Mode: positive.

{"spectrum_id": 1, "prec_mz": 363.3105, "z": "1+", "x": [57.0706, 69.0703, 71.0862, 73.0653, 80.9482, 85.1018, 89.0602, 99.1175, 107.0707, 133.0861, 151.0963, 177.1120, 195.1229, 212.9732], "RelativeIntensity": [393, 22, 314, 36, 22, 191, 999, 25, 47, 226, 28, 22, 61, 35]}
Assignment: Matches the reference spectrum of 3,6,9,12-Tetraoxatetracosan-1-ol. Formula C20H42O5, ion [M+H]+, structure CCCCCCCCCCCCOCCOCCOCCOCCO. Chain isomers are possible. RT = 632 s.
Fragment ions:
  57.0706 C4H9+
  69.0703 C5H9+
  71.0862 C5H11+
  73.0653 C4H9O+
  85.1018 C6H13+
  99.1175 C7H15+
  107.0707 C4H11O3+
  151.0963 C6H15O4+
  195.1229 C8H19O5+ loss of C12H24

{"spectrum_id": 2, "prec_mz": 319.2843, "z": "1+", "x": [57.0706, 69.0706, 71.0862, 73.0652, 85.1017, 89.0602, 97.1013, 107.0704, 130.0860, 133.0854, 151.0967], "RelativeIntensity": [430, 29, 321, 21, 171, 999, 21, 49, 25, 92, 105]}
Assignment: C18H38O4, seen as [M+H]+. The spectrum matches Triethylene Glycol Monododecyl Ether, CCCCCCCCCCCCOCCOCCOCCO (MSI level 2). Chain isomers are possible. RT = 632 s.
Fragment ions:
  57.0706 C4H9+
  71.0862 C5H11+
  73.0652 C4H9O+
  85.1017 C6H13+
  97.1013 C7H13+
  107.0704 C4H11O3+
  151.0967 C6H15O4+ loss of C12H24

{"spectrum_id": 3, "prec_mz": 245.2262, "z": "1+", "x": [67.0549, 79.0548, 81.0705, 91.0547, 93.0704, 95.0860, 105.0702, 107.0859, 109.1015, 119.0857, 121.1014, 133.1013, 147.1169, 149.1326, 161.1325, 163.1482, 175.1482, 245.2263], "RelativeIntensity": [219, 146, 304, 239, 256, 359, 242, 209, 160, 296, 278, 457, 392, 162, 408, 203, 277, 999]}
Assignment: Composition C18H29+; not identified further. RT = 634 s.
Fragment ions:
  67.0549 C5H7+ loss of C13H22
  79.0548 C6H7+ loss of C12H22
  81.0705 C6H9+ loss of C12H20
  91.0547 C7H7+ loss of C11H22
  93.0704 C7H9+ loss of C11H20
  95.0860 C7H11+ loss of C11H18
  105.0702 C8H9+ loss of C10H20
  107.0859 C8H11+ loss of C10H18
  109.1015 C8H13+ loss of C10H16
  119.0857 C9H11+ loss of C9H18
  121.1014 C9H13+ loss of C9H16
  133.1013 C10H13+ loss of C8H16
  147.1169 C11H15+ loss of C7H14
  149.1326 C11H17+ loss of C7H12
  161.1325 C12H17+ loss of C6H12
  163.1482 C12H19+ loss of C6H10
  175.1482 C13H19+ loss of C5H10
  245.2263 C18H29+ precursor

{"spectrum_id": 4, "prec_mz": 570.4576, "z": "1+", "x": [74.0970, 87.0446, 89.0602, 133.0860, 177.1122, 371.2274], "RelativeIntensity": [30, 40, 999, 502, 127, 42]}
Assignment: Likely formula C29H60O9 ([M+NH4]+, ion C29H64NO9+). Likely class: Organooxygen compounds. RT = 635 s.
Fragment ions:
  89.0602 C4H9O2+
  133.0860 C6H13O3+
  177.1122 C8H17O4+
Structure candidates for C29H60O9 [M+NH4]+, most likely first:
  CCCCCCCCCCCC(C)OCCOCCOCCOCCOCCOCCOCCOCCO, p=0.26
  CCCCCCCCCCCCCOCCOCCOCCOCCOCCOCCOCCOCCO, p=0.14
  CCCCCCCCCCC(CC)OCCOCCOCCOCCOCCOCCOCCOCCO (in silico), p=0.04
  CCCCCCC(CCCCCC)OCCOCCOCCOCCOCCOCCOCCOCCO (in silico), p=0.03
  none of these, p=0.53

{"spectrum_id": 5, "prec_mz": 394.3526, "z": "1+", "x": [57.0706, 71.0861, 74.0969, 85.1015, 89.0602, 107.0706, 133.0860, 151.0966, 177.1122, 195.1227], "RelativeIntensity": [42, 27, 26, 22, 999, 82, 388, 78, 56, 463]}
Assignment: Likely formula C21H44O5 ([M+NH4]+, ion C21H48NO5+). Likely class: Organooxygen compounds. RT = 639 s.
Fragment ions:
  57.0706 C4H9+
  107.0706 C4H11O3+
  151.0966 C6H15O4+
  195.1227 C8H19O5+ loss of C13H29N
Structure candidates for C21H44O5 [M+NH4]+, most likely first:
  2-[2-[2-(2-tridecoxyethoxy)ethoxy]ethoxy]ethanol, CCCCCCCCCCCCCOCCOCCOCCOCCO, p=0.13
  2-[2-[2-(2-tridecan-7-yloxyethoxy)ethoxy]ethoxy]ethanol, CCCCCCC(CCCCCC)OCCOCCOCCOCCO, p=0.06
  CCCCCCCCCCCC(C)OCCOCCOCCOCCO (in silico), p=0.04
  none of these, p=0.77

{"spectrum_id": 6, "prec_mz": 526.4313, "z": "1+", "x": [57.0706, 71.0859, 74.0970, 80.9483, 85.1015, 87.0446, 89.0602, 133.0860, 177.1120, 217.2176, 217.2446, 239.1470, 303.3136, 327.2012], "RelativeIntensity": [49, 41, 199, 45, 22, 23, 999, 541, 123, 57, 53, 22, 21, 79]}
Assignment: Likely formula C27H56O8 ([M+NH4]+, ion C27H60NO8+). Likely class: Organooxygen compounds. RT = 641 s.
Fragment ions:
  57.0706 C4H9+
  71.0859 C5H11+
  217.2176 C13H29O2+
  327.2012 C14H31O8+ loss of C13H29N
Structure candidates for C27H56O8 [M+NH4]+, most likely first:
  CCCCCCCCCCCCCOCCOCCOCCOCCOCCOCCOCCO, p=0.19
  CCCCCCCCCCCC(C)OCCOCCOCCOCCOCCOCCOCCO (in silico), p=0.10
  none of these, p=0.71

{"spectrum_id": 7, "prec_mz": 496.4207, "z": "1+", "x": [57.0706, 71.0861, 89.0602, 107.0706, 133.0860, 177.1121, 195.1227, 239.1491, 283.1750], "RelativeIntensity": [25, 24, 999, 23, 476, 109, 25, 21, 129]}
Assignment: Likely formula C26H54O7 ([M+NH4]+, ion C26H58NO7+). Likely class: Organooxygen compounds. RT = 650 s.
Fragment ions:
  283.1750 C12H27O7+
Structure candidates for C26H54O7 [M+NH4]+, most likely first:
  3,6,9,12,15,18-Hexaoxadotriacontan-1-ol, CCCCCCCCCCCCCCOCCOCCOCCOCCOCCOCCO, p=0.30
  CCCCCCCCCCCCC(C)OCCOCCOCCOCCOCCOCCO (in silico), p=0.07
  none of these, p=0.63

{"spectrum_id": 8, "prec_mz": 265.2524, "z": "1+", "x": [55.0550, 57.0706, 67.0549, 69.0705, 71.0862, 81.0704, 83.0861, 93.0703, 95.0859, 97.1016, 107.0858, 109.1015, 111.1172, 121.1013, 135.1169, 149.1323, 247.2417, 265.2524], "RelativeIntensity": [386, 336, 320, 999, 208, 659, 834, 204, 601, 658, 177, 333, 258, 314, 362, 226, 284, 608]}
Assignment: Likely formula C18H34O2 ([M+H-H2O]+, ion C18H33O+). Likely class: Fatty Acyls. RT = 652 s.
Fragment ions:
  55.0550 C4H7+
  57.0706 C4H9+
  67.0549 C5H7+ loss of C13H26O
  69.0705 C5H9+ loss of C13H24O
  71.0862 C5H11+ loss of C13H22O
  81.0704 C6H9+ loss of C12H24O
  83.0861 C6H11+ loss of C12H22O
  93.0703 C7H9+ loss of C11H24O
  95.0859 C7H11+ loss of C11H22O
  97.1016 C7H13+ loss of C11H20O
  107.0858 C8H11+ loss of C10H22O
  109.1015 C8H13+ loss of C10H20O
  111.1172 C8H15+ loss of C10H18O
  121.1013 C9H13+ loss of C9H20O
  135.1169 C10H15+ loss of C8H18O
  149.1323 C11H17+ loss of C7H16O
  265.2524 C18H33O+ precursor

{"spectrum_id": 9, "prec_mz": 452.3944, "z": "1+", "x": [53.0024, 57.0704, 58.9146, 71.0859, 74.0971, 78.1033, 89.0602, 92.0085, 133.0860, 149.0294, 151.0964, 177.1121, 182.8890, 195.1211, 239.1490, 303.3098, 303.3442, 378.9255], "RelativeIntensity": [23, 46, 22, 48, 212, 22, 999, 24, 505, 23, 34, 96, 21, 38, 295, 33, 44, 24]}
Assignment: Composition C24H54NO6+; not identified further. Likely class: Organooxygen compounds. RT = 656 s.
Fragment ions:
  57.0704 C4H9+
  71.0859 C5H11+
  239.1490 C10H23O6+

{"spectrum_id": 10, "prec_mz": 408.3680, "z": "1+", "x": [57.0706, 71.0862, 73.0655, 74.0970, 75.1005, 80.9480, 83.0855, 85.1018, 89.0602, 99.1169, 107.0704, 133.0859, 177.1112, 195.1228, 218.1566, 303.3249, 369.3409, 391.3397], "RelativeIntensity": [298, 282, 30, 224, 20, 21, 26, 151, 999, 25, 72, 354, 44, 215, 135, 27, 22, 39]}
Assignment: Composition C22H50NO5+; not identified further. Likely class: Organooxygen compounds. RT = 658 s.
Fragment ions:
  57.0706 C4H9+
  71.0862 C5H11+
  85.1018 C6H13+
  107.0704 C4H11O3+
  195.1228 C8H19O5+

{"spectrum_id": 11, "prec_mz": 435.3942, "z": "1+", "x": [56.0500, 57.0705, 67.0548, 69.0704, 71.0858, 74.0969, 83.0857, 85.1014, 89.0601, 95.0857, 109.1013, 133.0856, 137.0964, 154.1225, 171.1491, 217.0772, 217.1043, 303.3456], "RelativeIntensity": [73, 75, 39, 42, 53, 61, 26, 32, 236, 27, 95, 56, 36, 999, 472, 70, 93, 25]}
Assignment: Composition C27H51N2O2+; not identified further. RT = 658 s.
Fragment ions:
  56.0500 C3H6N+
  57.0705 C4H9+
  69.0704 C5H9+
  71.0858 C5H11+
  74.0969 C4H12N+
  109.1013 C8H13+
  154.1225 C9H16NO+
  171.1491 C9H19N2O+

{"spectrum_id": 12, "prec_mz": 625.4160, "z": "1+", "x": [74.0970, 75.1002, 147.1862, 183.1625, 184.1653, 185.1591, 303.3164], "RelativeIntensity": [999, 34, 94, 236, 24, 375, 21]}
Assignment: Unassigned. RT = 663 s

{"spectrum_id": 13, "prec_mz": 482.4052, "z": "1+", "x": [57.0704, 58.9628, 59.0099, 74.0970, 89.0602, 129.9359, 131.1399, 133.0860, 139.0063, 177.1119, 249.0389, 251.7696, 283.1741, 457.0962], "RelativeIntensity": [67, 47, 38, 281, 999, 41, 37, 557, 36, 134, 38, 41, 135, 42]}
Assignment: Composition C25H56NO7+; not identified further. Likely class: Organooxygen compounds. RT = 666 s.
Fragment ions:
  57.0704 C4H9+

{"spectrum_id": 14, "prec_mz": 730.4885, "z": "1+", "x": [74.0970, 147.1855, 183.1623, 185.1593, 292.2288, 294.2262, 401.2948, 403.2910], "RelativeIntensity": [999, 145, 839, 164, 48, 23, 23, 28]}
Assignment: Not annotated. RT = 667 s

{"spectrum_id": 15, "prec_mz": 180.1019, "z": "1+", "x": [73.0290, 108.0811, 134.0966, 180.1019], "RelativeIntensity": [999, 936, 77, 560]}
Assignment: Composition C10H14NO2+; not identified further. RT = 676 s.
Fragment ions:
  73.0290 C3H5O2+ loss of C7H9N
  108.0811 C7H10N+ loss of C3H4O2
  134.0966 C9H12N+ loss of CH2O2
  180.1019 C10H14NO2+ precursor
Structure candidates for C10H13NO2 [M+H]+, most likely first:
  3-hydroxy-N-(4-methylphenyl)propanamide, Cc1ccc(NC(=O)CCO)cc1, p=0.07
  5-(3-hydroxypropionyl)-2,3-dihydro-1H-pyrrolizine, O=C(CCO)c1ccc2n1CCC2, p=0.03
  none of these, p=0.90

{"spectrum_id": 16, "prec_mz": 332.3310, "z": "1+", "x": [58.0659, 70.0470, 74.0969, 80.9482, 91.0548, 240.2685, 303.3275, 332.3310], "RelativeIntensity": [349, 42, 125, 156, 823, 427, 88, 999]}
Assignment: [M]+ of C23H42N: Benzyl-dimethyl-tetradecylammonium, CCCCCCCCCCCCCC[N+](C)(C)Cc1ccccc1, or an isomer much like it. Likely class: Benzene and substituted derivatives. RT = 677 s.
Fragment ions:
  58.0659 C3H8N+
  74.0969 C4H12N+
  91.0548 C7H7+
  240.2685 C16H34N+ loss of C7H8
  332.3310 C23H42N+ precursor
Structure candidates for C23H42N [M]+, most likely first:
  Benzyl-dimethyl-tetradecylammonium, CCCCCCCCCCCCCC[N+](C)(C)Cc1ccccc1, p=0.47
  none of these, p=0.53

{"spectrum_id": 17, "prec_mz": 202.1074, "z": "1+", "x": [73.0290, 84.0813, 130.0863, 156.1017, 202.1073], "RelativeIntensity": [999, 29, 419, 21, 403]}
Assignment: Composition C9H16NO4+; not identified further. Likely class: Carboxylic acids and derivatives. RT = 678 s.
Fragment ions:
  73.0290 C3H5O2+ loss of C6H11NO2
  130.0863 C6H12NO2+ loss of C3H4O2
  202.1073 C9H16NO4+ precursor

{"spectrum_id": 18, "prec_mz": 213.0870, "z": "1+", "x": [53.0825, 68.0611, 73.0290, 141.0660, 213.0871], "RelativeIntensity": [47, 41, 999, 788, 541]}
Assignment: Likely formula C9H12N2O4 ([M+H]+, ion C9H13N2O4+). RT = 679 s.
Fragment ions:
  73.0290 C3H5O2+ loss of C6H8N2O2
  141.0660 C6H9N2O2+ loss of C3H4O2
  213.0871 C9H13N2O4+ precursor

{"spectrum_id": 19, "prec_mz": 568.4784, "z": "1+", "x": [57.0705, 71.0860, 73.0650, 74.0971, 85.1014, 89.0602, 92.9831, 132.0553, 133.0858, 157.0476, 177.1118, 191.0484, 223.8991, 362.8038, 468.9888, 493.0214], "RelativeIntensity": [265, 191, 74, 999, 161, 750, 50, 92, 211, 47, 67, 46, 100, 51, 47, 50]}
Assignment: Composition C30H66NO8+; not identified further. Likely class: Organooxygen compounds. RT = 682 s.
Fragment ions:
  57.0705 C4H9+
  71.0860 C5H11+
  73.0650 C4H9O+
  85.1014 C6H13+

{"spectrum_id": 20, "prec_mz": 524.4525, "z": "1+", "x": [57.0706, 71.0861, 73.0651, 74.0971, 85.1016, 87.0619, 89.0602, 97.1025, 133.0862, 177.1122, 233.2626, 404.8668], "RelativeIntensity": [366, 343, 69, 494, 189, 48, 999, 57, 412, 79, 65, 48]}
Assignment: Composition C28H62NO7+; not identified further. Likely class: Organooxygen compounds. RT = 683 s.
Fragment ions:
  57.0706 C4H9+
  71.0861 C5H11+
  73.0651 C4H9O+
  85.1016 C6H13+

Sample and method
Source given for the study: environmental samples
Instrument: Q Exactive
Study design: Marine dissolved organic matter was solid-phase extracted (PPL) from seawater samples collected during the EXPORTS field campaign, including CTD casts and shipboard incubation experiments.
Setting: shipboard incubation experiment
Material: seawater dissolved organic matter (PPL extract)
Method: LC-MS/MS positive mode, Q Exactive
Project: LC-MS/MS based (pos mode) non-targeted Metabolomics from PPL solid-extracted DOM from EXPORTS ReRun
